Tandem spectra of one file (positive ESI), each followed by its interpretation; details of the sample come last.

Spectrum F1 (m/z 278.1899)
# MAJOR, >20%
91.0547 [C7H7+], 105.0702 [C8H9+], 233.1324 [C18H17+ loss of C2H7N], 278.1902 [precursor]
# MINOR, <20%
84.0814 [C5H10N+], 90.9769, 117.0701 [C9H9+], 129.0698 [C10H9+], 141.0698, 155.0856 [C12H11+], 169.9329, 178.0772, 179.0859 [C14H11+ loss of C6H13N], 183.9120, 185.9275, 191.0856 [C15H11+ loss of C5H13N], 193.1014, 193.9570, 195.9110, 201.9225, 203.9381, 204.0936, 205.1012 [C16H13+ loss of C4H11N], 213.9226, 218.1093 [C17H14+•], 231.1178, 231.9328, 236.9383
Result: Composition C20H24N+; not identified further. Class: Dibenzocycloheptenes. Confidence 1.00. It comes off at 4.6 min.

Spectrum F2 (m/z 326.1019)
# MAJOR, >20%
282.0758 [C16H12NO4+ loss of C2H4O], 298.0707 [C16H12NO5+ loss of C2H4], 326.1019 [precursor]
# MINOR, <20%
182.0602, 196.0752 [C13H10NO+], 210.0547 [C13H8NO2+], 224.0701 [C14H10NO2+], 254.0447 [C14H8NO4+ loss of C4H8O], 254.0798, 270.0757 [C15H12NO4+ loss of C3H4O], 280.0604 [C16H10NO4+ loss of C2H6O]
Result: Composition C18H16NO5+; not identified further. Confidence 0.95. It comes off at 4.6 min.

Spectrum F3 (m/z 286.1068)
# MAJOR, >20%
268.0965 [C16H14NO3+ loss of H2O], 286.1073 [precursor]
# MINOR, <20%
198.0912, 212.1071, 240.1019 [C15H14NO2+ loss of CH2O2]
Result: Likely formula C16H15NO4 ([M+H]+, ion C16H16NO4+). Confidence 0.97. It comes off at 5.0 min.
Ranked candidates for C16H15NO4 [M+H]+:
Coumarin 343, O=C(O)c1cc2cc3c4c(c2oc1=O)CCCN4CCC3 (0.50)
something else (0.50)

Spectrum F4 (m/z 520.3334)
# MAJOR, >20%
89.0602 [C4H9O2+ from *CCOCCO], 133.0860 [C6H13O3+ from *CCOCCOCCO]
# MINOR, <20%
87.0445 [C4H7O2+], 131.0704 [C6H11O3+], 175.0965 [C8H15O4+], 177.1119 [C8H17O4+ from *CCOCCOCCOCCO], 221.1384 [C10H21O5+ from *CCOCCOCCOCCOCCO], 283.1741, 503.3066 [C22H47O12+ loss of NH3], 520.3345 [precursor]
Result: Neutral formula C22H46O12 ([M+NH4]+); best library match undecaethylene glycol, SMILES OCCOCCOCCOCCOCCOCCOCCOCCOCCOCCOCCO. Class: Organic oxygen compounds > Organooxygen compounds. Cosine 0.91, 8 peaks. It comes off at 5.0 min.

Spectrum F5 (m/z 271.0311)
# MAJOR, >20%
108.0446 [C6H6NO+], 156.0111 [C6H6NO2S+ from *S(=O)(=O)c1ccc(N)cc1]
# MINOR, <20%
92.0498 [C6H6N+ from *c1ccc(N)cc1], 116.0278 [C3H6N3S+], 271.0312 [precursor]
Result: [M+H]+, C9H10N4O2S2, Cc1nnc(NS(=O)(=O)c2ccc(N)cc2)s1, sulfamethizole [level 2]. Class: Benzenoids / Benzene and substituted derivatives. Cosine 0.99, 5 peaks. It comes off at 5.0 min.

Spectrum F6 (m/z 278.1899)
# MAJOR, >20%
91.0547 [C7H7+], 233.1322 [C18H17+ loss of C2H7N], 278.1901 [precursor]
# MINOR, <20%
84.0813 [C5H10N+], 90.9771, 105.0702 [C8H9+], 117.0700 [C9H9+], 129.0699 [C10H9+], 141.0699, 155.0853 [C12H11+], 178.0775, 179.0858 [C14H11+ loss of C6H13N], 183.9117, 191.0853 [C15H11+ loss of C5H13N], 203.0855, 203.9386, 204.0931, 205.1011 [C16H13+ loss of C4H11N], 207.1172, 213.9224, 218.1090 [C17H14+•], 231.9324, 236.9380
Result: Composition C20H24N+; not identified further. Class: Dibenzocycloheptenes. Confidence 1.00. It comes off at 4.6 min.

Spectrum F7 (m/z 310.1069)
# MAJOR, >20%
238.0861 [C15H12NO2+ loss of C3H4O2], 282.0759 [C16H12NO4+ loss of C2H4], 310.1071 [precursor]
# MINOR, <20%
182.0597, 210.0550 [C13H8NO2+], 210.0908, 286.9222
Result: Tentative composition C18H16NO4+. Confidence 0.58. It comes off at 4.6 min.

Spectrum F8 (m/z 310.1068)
# MAJOR, >20%
238.0861 [C15H12NO2+ loss of C3H4O2], 282.0759 [C16H12NO4+ loss of C2H4], 310.1071 [precursor]
# MINOR, <20%
210.0548 [C13H8NO2+], 210.0906 [C14H12NO+]
Result: Tentative composition C18H16NO4+. Confidence 0.58. It comes off at 4.5 min.

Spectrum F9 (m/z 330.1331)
# MAJOR, >20%
198.0912 [C13H12NO+], 240.1016 [C15H14NO2+ loss of C3H6O3], 286.1434 [C17H20NO3+ loss of CO2], 330.1332 [precursor]
# MINOR, <20%
258.1122 [C15H16NO3+ loss of C3H4O2], 284.0913 [C16H14NO4+ loss of C2H6O], 298.1069 [C17H16NO4+ loss of CH4O], 302.1018 [C16H16NO5+ loss of C2H4], 312.1230, 313.1307
Result: Likely formula C18H19NO5 ([M+H]+, ion C18H20NO5+). Confidence 0.73. It comes off at 4.7 min.

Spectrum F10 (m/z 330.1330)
# MAJOR, >20%
240.1016 [C15H14NO2+ loss of C3H6O3], 284.0913 [C16H14NO4+ loss of C2H6O], 286.1434 [C17H20NO3+ loss of CO2]
# MINOR, <20%
198.0911 [C13H12NO+], 212.1066 [C14H14NO+], 237.9086, 258.1123, 266.0803, 302.1019 [C16H16NO5+ loss of C2H4], 312.1224, 330.1331 [precursor]
Result: Likely formula C18H19NO5 ([M+H]+, ion C18H20NO5+). Confidence 0.73. It comes off at 4.6 min.

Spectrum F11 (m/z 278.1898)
# MAJOR, >20%
91.0547 [C7H7+], 105.0702 [C8H9+], 233.1323 [C18H17+ loss of C2H7N], 278.1902 [precursor]
# MINOR, <20%
84.0813 [C5H10N+], 90.9770, 115.0753, 117.0701 [C9H9+], 129.0701 [C10H9+], 141.0695, 155.0858 [C12H11+], 166.0391, 169.9330, 178.0780, 179.0858 [C14H11+ loss of C6H13N], 183.9125, 191.0856 [C15H11+ loss of C5H13N], 193.1013 [C15H13+ loss of C5H11N], 194.9412, 195.9125, 201.9228, 203.9390, 204.0932, 205.1012 [C16H13+ loss of C4H11N], 207.1158, 213.9223, 218.1086 [C17H14+•], 231.9333, 236.9382
Result: Composition C20H24N+; not identified further. Class: Dibenzocycloheptenes. Confidence 1.00. It comes off at 4.7 min.

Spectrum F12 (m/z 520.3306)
# MAJOR, >20%
89.0602 [C4H9O2+ from *CCOCCO], 133.0859 [C6H13O3+ from *CCOCCOCCO]
# MINOR, <20%
87.0446 [C4H7O2+], 131.0706 [C6H11O3+], 175.0963 [C8H15O4+], 177.1119 [C8H17O4+ from *CCOCCOCCOCCO], 221.1383 [C10H21O5+ from *CCOCCOCCOCCOCCO], 503.3055 [C22H47O12+ loss of NH3]
Result: C22H46O12, seen as [M+NH4]+. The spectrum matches undecaethylene glycol, OCCOCCOCCOCCOCCOCCOCCOCCOCCOCCOCCO (MSI level 2). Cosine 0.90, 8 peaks. It comes off at 4.9 min.

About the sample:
Acquired on: Q Exactive
Run type: pooled QC
Project: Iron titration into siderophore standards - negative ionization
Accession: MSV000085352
